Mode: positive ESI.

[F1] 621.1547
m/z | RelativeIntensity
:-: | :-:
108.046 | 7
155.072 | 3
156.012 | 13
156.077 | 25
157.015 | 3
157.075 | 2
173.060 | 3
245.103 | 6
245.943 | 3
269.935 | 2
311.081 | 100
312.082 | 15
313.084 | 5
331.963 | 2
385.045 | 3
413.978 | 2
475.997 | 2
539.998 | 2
Composition C24H29N8O8S2+; not identified further. Class: Benzene and substituted derivatives. Estimated probability 0.98. RT 3.2 min.
Fragment ions: 156.012 = C6H6NO2S+ | 156.077 = C6H10N3O2+

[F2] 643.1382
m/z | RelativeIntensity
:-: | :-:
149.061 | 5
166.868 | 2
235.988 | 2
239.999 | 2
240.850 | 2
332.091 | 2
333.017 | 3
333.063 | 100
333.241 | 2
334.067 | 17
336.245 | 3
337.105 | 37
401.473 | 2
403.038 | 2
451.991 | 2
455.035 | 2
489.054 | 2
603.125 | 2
Composition C24H28N8NaO8S2+; not identified further. Estimated probability 0.98. RT 3.2 min.

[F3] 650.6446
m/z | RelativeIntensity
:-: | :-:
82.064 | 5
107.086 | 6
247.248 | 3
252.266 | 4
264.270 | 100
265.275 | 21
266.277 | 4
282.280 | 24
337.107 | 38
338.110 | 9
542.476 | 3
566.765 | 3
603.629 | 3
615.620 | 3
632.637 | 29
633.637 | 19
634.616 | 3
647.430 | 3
Level 3: Cer 18:1;O2/24:0 | C42H83NO3 | [M+H]+. RT 7.0 min.
Fragment ions: 82.064 = C5H8N+ | 107.086 = C8H11+ | 264.270 = C18H34N+ | 282.280 = C18H36NO+ | 632.637 = C42H82NO2+

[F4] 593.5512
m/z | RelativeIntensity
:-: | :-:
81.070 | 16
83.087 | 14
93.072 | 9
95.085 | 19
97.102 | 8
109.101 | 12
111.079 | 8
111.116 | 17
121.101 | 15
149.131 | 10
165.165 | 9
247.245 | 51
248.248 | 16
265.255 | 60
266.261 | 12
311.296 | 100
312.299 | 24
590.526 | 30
Composition C38H73O4+; not identified further. Class: Fatty Acyls. Estimated probability 0.99. RT 7.7 min.
Fragment ions: 81.070 = C6H9+ | 83.087 = C6H11+ | 95.085 = C7H11+ | 97.102 = C7H13+ | 109.101 = C8H13+ | 111.116 = C8H15+ | 121.101 = C9H13+ | 265.255 = C18H33O+ | 311.296 = C20H39O2+

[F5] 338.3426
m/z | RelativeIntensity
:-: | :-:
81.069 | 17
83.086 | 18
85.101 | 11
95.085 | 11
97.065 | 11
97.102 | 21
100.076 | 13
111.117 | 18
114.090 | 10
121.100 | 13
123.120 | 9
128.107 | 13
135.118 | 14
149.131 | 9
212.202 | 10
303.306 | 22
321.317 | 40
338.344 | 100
Composition C22H44NO+; not identified further. Class: Fatty Acyls. Possibly formed in the source. Estimated probability 1.00. RT 8.1 min.
Fragment ions: 81.069 = C6H9+ | 83.086 = C6H11+ | 85.101 = C6H13+ | 95.085 = C7H11+ | 97.065 = C6H9O+ | 97.102 = C7H13+ | 100.076 = C5H10NO+ | 111.117 = C8H15+ | 114.090 = C6H12NO+ | 128.107 = C7H14NO+ | 135.118 = C10H15+ | 212.202 = C13H26NO+ | 303.306 = C22H39+ | 321.317 = C22H41O+ | 338.344 = C22H44NO+ precursor

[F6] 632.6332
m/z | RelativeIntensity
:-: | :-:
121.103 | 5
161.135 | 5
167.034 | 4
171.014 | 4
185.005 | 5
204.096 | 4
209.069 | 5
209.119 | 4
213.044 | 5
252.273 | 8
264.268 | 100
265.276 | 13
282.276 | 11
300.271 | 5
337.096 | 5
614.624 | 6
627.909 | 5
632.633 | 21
Level 3: Cer 18:1;O2/24:0 | C42H83NO3 | [M+H-H2O]+. RT 8.2 min.
Fragment ions: 264.268 = C18H34N+ | 300.271 = C21H34N+ | 614.624 = C42H80NO+ | 632.633 = C42H82NO2+ precursor

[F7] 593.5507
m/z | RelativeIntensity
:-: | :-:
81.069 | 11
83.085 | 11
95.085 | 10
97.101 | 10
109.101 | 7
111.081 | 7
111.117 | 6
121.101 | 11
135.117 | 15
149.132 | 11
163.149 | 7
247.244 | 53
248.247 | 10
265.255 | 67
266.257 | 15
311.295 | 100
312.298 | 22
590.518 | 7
Composition C38H73O4+; not identified further. Class: Fatty Acyls. Estimated probability 0.99. RT 8.2 min.
Fragment ions: 81.069 = C6H9+ | 83.085 = C6H11+ | 95.085 = C7H11+ | 97.101 = C7H13+ | 109.101 = C8H13+ | 111.081 = C7H11O+ | 111.117 = C8H15+ | 121.101 = C9H13+ | 135.117 = C10H15+ | 149.132 = C11H17+ | 163.149 = C12H19+ | 247.244 = C18H31+ | 265.255 = C18H33O+ | 311.295 = C20H39O2+

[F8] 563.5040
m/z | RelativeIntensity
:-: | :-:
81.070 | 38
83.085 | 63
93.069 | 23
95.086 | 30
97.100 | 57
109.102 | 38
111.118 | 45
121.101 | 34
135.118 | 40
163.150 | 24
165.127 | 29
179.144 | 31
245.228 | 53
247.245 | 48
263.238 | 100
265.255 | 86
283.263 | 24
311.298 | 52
Composition C36H67O4+; not identified further. Class: Fatty Acyls. Estimated probability 1.00. RT 8.5 min.
Fragment ions: 81.070 = C6H9+ | 83.085 = C6H11+ | 93.069 = C7H9+ | 95.086 = C7H11+ | 97.100 = C7H13+ | 109.102 = C8H13+ | 111.118 = C8H15+ | 121.101 = C9H13+ | 135.118 = C10H15+ | 165.127 = C11H17O+ | 179.144 = C12H19O+ | 245.228 = C18H29+ | 263.238 = C18H31O+ | 265.255 = C18H33O+ | 283.263 = C18H35O2+

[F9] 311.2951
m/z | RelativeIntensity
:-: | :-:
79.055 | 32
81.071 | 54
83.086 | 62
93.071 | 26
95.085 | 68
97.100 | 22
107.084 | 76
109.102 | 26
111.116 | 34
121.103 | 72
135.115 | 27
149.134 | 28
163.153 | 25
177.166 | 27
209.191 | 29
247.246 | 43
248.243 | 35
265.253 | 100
Composition C20H39O2+; not identified further. Estimated probability 1.00. RT 8.6 min.
Fragment ions: 79.055 = C6H7+ | 81.071 = C6H9+ | 83.086 = C6H11+ | 93.071 = C7H9+ | 95.085 = C7H11+ | 97.100 = C7H13+ | 109.102 = C8H13+ | 111.116 = C8H15+ | 121.103 = C9H13+ | 149.134 = C11H17+ | 209.191 = C14H25O+ | 265.253 = C18H33O+

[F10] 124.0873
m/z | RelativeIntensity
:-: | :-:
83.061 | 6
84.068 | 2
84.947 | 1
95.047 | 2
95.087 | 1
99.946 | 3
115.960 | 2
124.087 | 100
Composition C6H10N3+; not identified further. Estimated probability 1.00. RT 9.2 min.
Fragment ions: 83.061 = C4H7N2+ | 95.047 = C4H5N3+• | 124.087 = C6H10N3+ precursor

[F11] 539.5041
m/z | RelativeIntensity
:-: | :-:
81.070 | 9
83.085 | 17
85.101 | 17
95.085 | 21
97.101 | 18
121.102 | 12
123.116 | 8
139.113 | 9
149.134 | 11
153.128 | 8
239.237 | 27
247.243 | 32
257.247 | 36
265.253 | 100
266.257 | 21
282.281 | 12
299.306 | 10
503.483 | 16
Composition C34H67O4+; not identified further. Class: Fatty Acyls. Estimated probability 1.00. RT 9.6 min.
Fragment ions: 81.070 = C6H9+ | 83.085 = C6H11+ | 85.101 = C6H13+ | 95.085 = C7H11+ | 97.101 = C7H13+ | 121.102 = C9H13+ | 123.116 = C9H15+ | 139.113 = C9H15O+ | 149.134 = C11H17+ | 153.128 = C10H17O+ | 239.237 = C16H31O+ | 247.243 = C18H31+ | 257.247 = C16H33O2+ | 265.253 = C18H33O+ | 503.483 = C34H63O2+

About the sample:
Mass spectrometer: maXis
Run type: blank
Title: CMI - UVA Fecal Metabolomics 10.11.2018
Tags: CMI, GNPS, Fecal, Metabolomics
Repository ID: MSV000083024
